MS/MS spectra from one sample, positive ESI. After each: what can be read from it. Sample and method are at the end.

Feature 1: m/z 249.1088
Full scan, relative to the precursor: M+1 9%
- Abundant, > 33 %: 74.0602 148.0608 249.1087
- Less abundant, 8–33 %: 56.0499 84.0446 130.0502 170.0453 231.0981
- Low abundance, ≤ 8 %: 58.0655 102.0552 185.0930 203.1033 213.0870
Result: Ion formula C9H17N2O6+; adduct and structure open. Class: Carboxylic acids and derivatives. RT = 9.1 min Energy setting: 30.
Peaks: 56.0499: C3H6N+ | 58.0655: C3H8N+ | 74.0602: C3H8NO+ | 84.0446: C4H6NO+ | 102.0552: C4H8NO2+ | 130.0502: C5H8NO3+ | 148.0608: C5H10NO4+ | 170.0453: C7H8NO4+ (C2H9NO2 lost) | 203.1033: C8H15N2O4+ (CH2O2 lost) | 231.0981: C9H15N2O5+ (H2O lost) | 249.1087: precursor

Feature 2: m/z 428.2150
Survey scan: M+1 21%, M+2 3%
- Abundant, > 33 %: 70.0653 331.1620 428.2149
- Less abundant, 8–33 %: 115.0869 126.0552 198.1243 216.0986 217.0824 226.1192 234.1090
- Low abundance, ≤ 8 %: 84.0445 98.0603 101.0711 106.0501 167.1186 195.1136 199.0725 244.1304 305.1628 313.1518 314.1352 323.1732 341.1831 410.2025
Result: Ion C18H30N5O7+, likely [M+H]+ of C18H29N5O7; structure open. RT = 9.1 min Energy setting: 30.
Possible structures for C18H29N5O7 [M+H]+ (probability): NC(=O)CCC(NC(=O)C1CCCN1C(=O)C1CCCN1)C(=O)NC(CO)C(=O)O (in silico), p=0.22 | none of these, p=0.78
Peaks: 70.0653: C4H8N+ | 84.0445: C4H6NO+ | 98.0603: C5H8NO+ | 101.0711: C4H9N2O+ | 106.0501: C3H8NO3+ | 115.0869: C5H11N2O+ | 126.0552: C6H8NO2+ | 167.1186: C9H15N2O+ | 195.1136: C10H15N2O2+ | 198.1243: C9H16N3O2+ | 216.0986: C8H14N3O4+ | 217.0824: C8H13N2O5+ | 226.1192: C10H16N3O3+ | 234.1090: C8H16N3O5+ | 244.1304: C10H18N3O4+ | 313.1518: C13H21N4O5+ | 314.1352: C13H20N3O6+ | 331.1620: C13H23N4O6+ (C5H7NO lost) | 341.1831: C15H25N4O5+ (C3H5NO2 lost) | 428.2149: precursor

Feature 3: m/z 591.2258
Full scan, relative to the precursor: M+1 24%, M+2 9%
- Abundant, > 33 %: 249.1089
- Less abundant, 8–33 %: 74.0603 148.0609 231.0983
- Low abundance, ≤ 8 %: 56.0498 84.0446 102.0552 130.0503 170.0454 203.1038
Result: Best ion formula, uncertain: C21H39N2O17+. RT = 9.1 min Energy setting: 30.
Peaks: 74.0603: C3H8NO+ | 130.0503: C5H8NO3+ | 148.0609: C5H10NO4+ | 231.0983: C9H15N2O5+ | 249.1089: C9H17N2O6+

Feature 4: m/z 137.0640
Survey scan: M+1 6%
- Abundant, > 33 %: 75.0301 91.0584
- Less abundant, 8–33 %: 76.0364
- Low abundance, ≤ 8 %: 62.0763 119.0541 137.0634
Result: No annotation. RT = 9.3 min Energy setting: 30.

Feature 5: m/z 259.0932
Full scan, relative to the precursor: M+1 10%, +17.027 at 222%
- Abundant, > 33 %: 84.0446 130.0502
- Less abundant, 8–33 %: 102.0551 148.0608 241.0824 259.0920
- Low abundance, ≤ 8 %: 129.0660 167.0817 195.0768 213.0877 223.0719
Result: Ion formula C10H15N2O6+; adduct and structure open. RT = 9.3 min Energy setting: 30.
Peaks: 84.0446: C4H6NO+ | 102.0551: C4H8NO2+ | 130.0502: C5H8NO3+ | 148.0608: C5H10NO4+ | 167.0817: C8H11N2O2+ (C2H4O4 lost) | 195.0768: C9H11N2O3+ (CH2O2 + H2O lost) | 213.0877: C9H13N2O4+ (CH2O2 lost) | 241.0824: C10H13N2O5+ (H2O lost) | 259.0920: precursor

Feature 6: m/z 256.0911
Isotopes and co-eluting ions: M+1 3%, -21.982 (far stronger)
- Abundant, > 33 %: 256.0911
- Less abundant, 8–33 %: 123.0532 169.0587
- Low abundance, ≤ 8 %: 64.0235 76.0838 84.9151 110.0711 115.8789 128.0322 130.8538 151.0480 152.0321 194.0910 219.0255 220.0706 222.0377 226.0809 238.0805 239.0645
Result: Ion formula C8H15N3NaO5+; adduct and structure open. Class: Carboxylic acids and derivatives. RT = 9.5 min Energy setting: 30.
Peaks: 110.0711: C5H8N3+ | 123.0532: C4H8N2NaO+ | 128.0322: C3H7NNaO3+ | 151.0480: C5H8N2NaO2+ | 152.0321: C5H7NNaO3+ | 169.0587: C5H10N2NaO3+ (C3H5NO2 lost) | 194.0910: C7H13N3NaO2+ (CH2O3 lost) | 226.0809: C7H13N3NaO4+ (CH2O lost) | 238.0805: C8H13N3NaO4+ (H2O lost) | 239.0645: C8H12N2NaO5+ (NH3 lost) | 256.0911: precursor

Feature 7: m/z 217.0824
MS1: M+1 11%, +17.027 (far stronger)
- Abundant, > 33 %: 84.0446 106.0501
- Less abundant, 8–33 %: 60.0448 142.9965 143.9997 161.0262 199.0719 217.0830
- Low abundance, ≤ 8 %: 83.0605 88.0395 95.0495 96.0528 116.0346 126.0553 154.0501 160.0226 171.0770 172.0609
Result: Ion formula C8H13N2O5+; adduct and structure open. Class: Carboxylic acids and derivatives. RT = 9.5 min Energy setting: 30.
Peaks: 60.0448: C2H6NO+ | 83.0605: C4H7N2+ | 84.0446: C4H6NO+ | 88.0395: C3H6NO2+ | 106.0501: C3H8NO3+ | 116.0346: C4H6NO3+ | 126.0553: C6H8NO2+ (C2H5NO3 lost) | 154.0501: C7H8NO3+ (CH5NO2 lost) | 171.0770: C7H11N2O3+ (CH2O2 lost) | 199.0719: C8H11N2O4+ (H2O lost) | 217.0830: precursor

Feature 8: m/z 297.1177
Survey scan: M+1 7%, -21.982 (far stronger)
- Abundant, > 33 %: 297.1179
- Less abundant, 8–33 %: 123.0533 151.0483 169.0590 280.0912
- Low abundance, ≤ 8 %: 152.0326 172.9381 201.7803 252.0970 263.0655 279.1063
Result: Ion C10H18N4NaO5+, likely [M+Na]+ of C10H18N4O5; structure open. Class: Carboxylic acids and derivatives. RT = 9.5 min Energy setting: 30.
Possible structures for C10H18N4O5 [M+Na]+ (probability): H-Gln-Gln-OH, NC(=O)CCC(N)C(=O)NC(CCC(N)=O)C(=O)O, p=0.49 | NC(=O)CCC(NC(=O)CCC(N)C(N)=O)C(=O)O (in silico), p=0.03 | none of these, p=0.48
Peaks: 123.0533: C4H8N2NaO+ | 151.0483: C5H8N2NaO2+ | 152.0326: C5H7NNaO3+ | 169.0590: C5H10N2NaO3+ | 252.0970: C9H15N3NaO4+ (CH3NO lost) | 279.1063: C10H16N4NaO4+ (H2O lost) | 280.0912: C10H15N3NaO5+ (NH3 lost) | 297.1179: precursor

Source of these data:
Species: Homo sapiens
Acquired on: Thermo Q Exactive Plus Orbitrap
Sample metadata: method: HILIC, positive mode; material: jejunum lumen supernatant; time: time point 17; factor: Time point 17
Data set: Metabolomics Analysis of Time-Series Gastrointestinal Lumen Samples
